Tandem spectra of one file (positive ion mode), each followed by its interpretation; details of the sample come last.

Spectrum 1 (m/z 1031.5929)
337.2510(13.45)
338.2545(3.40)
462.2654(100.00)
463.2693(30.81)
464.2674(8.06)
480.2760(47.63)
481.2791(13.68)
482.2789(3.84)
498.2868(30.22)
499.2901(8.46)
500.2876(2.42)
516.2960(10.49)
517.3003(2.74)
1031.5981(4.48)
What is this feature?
The ion is C52H91N2O14S2+. Estimated probability 1.00. Eluted at 4.3 min.

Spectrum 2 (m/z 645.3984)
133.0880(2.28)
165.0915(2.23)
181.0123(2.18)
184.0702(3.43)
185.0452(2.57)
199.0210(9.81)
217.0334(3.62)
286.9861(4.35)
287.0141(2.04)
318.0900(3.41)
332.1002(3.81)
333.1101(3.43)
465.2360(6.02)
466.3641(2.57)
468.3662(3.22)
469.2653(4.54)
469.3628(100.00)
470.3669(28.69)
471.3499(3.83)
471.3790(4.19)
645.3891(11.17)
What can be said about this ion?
Ion C35H58NaO9+, likely [M+Na]+ of C35H58O9; structure open. Estimated probability 0.92. Eluted at 6.8 min.
Peak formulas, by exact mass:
  199.0210 = C6H8NaO6+
  469.3628 = C29H50NaO3+
  645.3891 = precursor

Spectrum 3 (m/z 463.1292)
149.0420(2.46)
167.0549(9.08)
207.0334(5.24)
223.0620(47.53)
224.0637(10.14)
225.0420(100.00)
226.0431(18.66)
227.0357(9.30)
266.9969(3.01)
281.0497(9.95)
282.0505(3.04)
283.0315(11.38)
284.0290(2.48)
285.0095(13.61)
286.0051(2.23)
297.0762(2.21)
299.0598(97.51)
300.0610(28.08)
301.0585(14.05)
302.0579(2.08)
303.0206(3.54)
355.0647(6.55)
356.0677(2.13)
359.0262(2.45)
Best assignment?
The ion is C23H22F3N2O3S+. Estimated probability 0.92. Eluted at 7.1 min.
Peak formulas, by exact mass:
  299.0598 = C16H9F2N2O2+

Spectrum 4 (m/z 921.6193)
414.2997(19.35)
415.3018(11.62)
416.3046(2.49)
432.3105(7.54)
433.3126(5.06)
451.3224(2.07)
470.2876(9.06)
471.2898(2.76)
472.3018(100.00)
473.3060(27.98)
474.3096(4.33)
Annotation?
The ion is C52H86N2NaO10+. Likely class: Steroids and steroid derivatives. Estimated probability 0.99. Eluted at 5.2 min.

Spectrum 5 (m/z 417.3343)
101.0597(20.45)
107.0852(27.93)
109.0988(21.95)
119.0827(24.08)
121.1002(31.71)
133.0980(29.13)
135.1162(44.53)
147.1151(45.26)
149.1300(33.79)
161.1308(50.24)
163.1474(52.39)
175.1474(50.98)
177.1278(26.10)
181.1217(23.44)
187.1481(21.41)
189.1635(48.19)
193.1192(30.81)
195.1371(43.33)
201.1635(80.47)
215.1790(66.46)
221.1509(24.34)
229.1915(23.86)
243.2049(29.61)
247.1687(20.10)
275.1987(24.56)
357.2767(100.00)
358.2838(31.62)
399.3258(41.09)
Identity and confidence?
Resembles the [M+H-H2O]+ spectrum of Deoxycholic acid (CC(CCC(=O)O)C1CCC2C3CCC4CC(O)CCC4(C)C3CC(O)C12C, m/z 375.2894); the precursor differs by +C3H6. Ion formula C27H45O3+. The link is tentative. Eluted at 7.0 min.
Peak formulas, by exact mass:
  107.0852 = C8H11+
  121.1002 = C9H13+
  135.1162 = C10H15+
  147.1151 = C11H15+
  161.1308 = C12H17+
  163.1474 = C12H19+
  175.1474 = C13H19+
  177.1278 = C12H17O+
  181.1217 = C11H17O2+
  187.1481 = C14H19+
  189.1635 = C14H21+
  195.1371 = C12H19O2+
  201.1635 = C15H21+
  215.1790 = C16H23+
  221.1509 = C14H21O2+
  247.1687 = C16H23O2+
  275.1987 = C18H27O2+
  357.2767 = C24H37O2+ loss of C3H8O
  399.3258 = C27H43O2+ loss of H2O

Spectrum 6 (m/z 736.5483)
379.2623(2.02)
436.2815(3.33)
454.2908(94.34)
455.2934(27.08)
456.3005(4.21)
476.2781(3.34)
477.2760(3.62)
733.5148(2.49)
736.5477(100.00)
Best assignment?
Ion C44H75NNaO6+, likely [M+Na]+ of C44H75NO6; structure open. Likely class: Steroids and steroid derivatives. Estimated probability 0.96. Eluted at 9.0 min.
Possible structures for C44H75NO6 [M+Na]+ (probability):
  CCCCCCCCC=CCCCCCCCC(=O)OC1CCC2(C)C(CCC3C2CC(O)C2(C)C(C(C)CCC(=O)NCC(=O)O)CCC32)C1 (in silico) (0.08)
  CCCCCCCCC=CCCCCCCCC(=O)OC1CC2C(CCC3CC(O)CCC32C)C2CCC(C(C)CCC(=O)NCC(=O)O)C12C (in silico) (0.05)
  CCCCCCCCC=CCCCCCCCC(=O)OC1CC2CC(O)CCC2(C)C2CCC3(C)C(C(C)CCC(=O)NCC(=O)O)CCC3C12 (in silico) (0.03)
  other (0.84)

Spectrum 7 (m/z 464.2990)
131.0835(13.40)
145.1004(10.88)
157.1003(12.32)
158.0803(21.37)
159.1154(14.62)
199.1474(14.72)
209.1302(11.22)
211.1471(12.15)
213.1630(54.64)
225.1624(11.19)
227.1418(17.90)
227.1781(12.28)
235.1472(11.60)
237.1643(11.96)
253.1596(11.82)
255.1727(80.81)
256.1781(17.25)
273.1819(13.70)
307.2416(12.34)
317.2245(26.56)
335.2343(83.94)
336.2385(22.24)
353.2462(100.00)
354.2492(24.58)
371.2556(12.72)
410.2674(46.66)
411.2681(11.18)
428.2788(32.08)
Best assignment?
The ion is C26H42NO6+. Likely class: Steroids and steroid derivatives. Estimated probability 0.96. Eluted at 4.4 min.
Peak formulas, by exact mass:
  131.0835 = C10H11+
  145.1004 = C11H13+
  157.1003 = C12H13+
  158.0803 = C7H12NO3+
  159.1154 = C12H15+
  199.1474 = C15H19+
  209.1302 = C16H17+
  211.1471 = C16H19+
  213.1630 = C16H21+
  225.1624 = C17H21+
  227.1418 = C16H19O+
  227.1781 = C17H23+
  235.1472 = C18H19+
  237.1643 = C18H21+
  253.1596 = C18H21O+
  255.1727 = C18H23O+
  273.1819 = C18H25O2+
  307.2416 = C23H31+
  317.2245 = C24H29+
  335.2343 = C24H31O+
  353.2462 = C24H33O2+
  371.2556 = C24H35O3+ loss of C2H7NO3
  410.2674 = C26H36NO3+ loss of 3 H2O
  428.2788 = C26H38NO4+ loss of 2 H2O

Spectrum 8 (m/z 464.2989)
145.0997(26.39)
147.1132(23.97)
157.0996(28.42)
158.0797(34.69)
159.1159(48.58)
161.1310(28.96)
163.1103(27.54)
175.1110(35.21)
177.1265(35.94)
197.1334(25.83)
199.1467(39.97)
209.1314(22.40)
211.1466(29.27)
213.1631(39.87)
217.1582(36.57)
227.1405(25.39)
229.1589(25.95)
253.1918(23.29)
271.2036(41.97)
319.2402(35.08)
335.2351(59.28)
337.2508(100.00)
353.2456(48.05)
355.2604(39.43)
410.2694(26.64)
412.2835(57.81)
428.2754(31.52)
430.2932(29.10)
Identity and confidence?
Ion C26H42NO6+, likely [M+H]+ of C26H41NO6; structure open. Likely class: Steroids and steroid derivatives. Estimated probability 0.72. Eluted at 4.3 min.
Peak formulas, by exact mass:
  145.0997 = C11H13+
  157.0996 = C12H13+
  158.0797 = C7H12NO3+
  159.1159 = C12H15+
  161.1310 = C12H17+
  163.1103 = C11H15O+
  175.1110 = C12H15O+
  177.1265 = C12H17O+
  197.1334 = C15H17+
  199.1467 = C15H19+
  209.1314 = C16H17+
  211.1466 = C16H19+
  213.1631 = C16H21+
  217.1582 = C15H21O+
  227.1405 = C16H19O+
  229.1589 = C16H21O+
  253.1918 = C19H25+
  271.2036 = C19H27O+
  319.2402 = C24H31+
  335.2351 = C24H31O+
  337.2508 = C24H33O+
  353.2456 = C24H33O2+
  355.2604 = C24H35O2+
  410.2694 = C26H36NO3+ loss of 3 H2O
  428.2754 = C26H38NO4+ loss of 2 H2O
Possible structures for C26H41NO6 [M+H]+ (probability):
  CC(CCC(=O)N=CC(=O)O)C1CCC2C3C(O)C(O)C4CC(O)CCC4(C)C3CCC12C (0.19)
  other (0.81)

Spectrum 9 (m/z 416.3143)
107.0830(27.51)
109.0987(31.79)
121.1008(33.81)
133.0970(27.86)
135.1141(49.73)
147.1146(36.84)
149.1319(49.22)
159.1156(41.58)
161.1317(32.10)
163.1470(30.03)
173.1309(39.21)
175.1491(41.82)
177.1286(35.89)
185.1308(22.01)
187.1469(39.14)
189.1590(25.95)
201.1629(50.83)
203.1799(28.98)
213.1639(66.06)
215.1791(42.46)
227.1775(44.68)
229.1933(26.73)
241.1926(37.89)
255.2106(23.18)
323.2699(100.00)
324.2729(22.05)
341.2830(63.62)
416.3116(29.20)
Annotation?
The ion is C26H42NO3+. Estimated probability 1.00. Eluted at 5.8 min.
Peak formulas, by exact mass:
  121.1008 = C9H13+
  149.1319 = C11H17+
  159.1156 = C12H15+
  161.1317 = C12H17+
  163.1470 = C12H19+
  173.1309 = C13H17+
  175.1491 = C13H19+
  177.1286 = C12H17O+
  185.1308 = C14H17+
  187.1469 = C14H19+
  201.1629 = C15H21+
  203.1799 = C15H23+
  213.1639 = C16H21+
  215.1791 = C16H23+
  227.1775 = C17H23+
  229.1933 = C17H25+
  241.1926 = C18H25+
  255.2106 = C19H27+
  323.2699 = C24H35+ loss of C2H7NO3
  341.2830 = C24H37O+ loss of C2H5NO2
  416.3116 = precursor

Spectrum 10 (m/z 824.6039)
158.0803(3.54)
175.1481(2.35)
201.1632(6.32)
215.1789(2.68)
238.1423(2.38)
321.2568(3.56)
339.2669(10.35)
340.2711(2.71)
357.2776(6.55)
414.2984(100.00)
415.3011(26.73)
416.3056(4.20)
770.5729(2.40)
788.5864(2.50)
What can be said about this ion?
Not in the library, but it fragments like a known compound (CC(CCC(=O)OC(=O)CCC(C)C1CCC2C3C(O)CC4CC(O)CCC4(C)C3CCC12C)C1CCC2C3C(O)CC4CC(O)CCC4(C)C3CCC12C) offset by +57.0215 = +C2H3NO. So [M+H]+ of C50H81NO8. The formula is firmer than the structure. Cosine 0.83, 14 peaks. Eluted at 7.7 min.
Peak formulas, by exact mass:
  175.1481 = C13H19+
  201.1632 = C15H21+
  215.1789 = C16H23+
  321.2568 = C24H33+
  339.2669 = C24H35O+
  357.2776 = C24H37O2+
  414.2984 = C26H40NO3+
  770.5729 = C50H76NO5+ loss of 3 H2O
  788.5864 = C50H78NO6+ loss of 2 H2O

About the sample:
Source given for the study: animalia
MS platform: maXis
Preparation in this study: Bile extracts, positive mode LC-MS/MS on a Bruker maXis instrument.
Method: positive mode LC-MS/MS, maXis
Material: bile
Project: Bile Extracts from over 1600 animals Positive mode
Tags: Bile Acids, Animals, Bile Salts
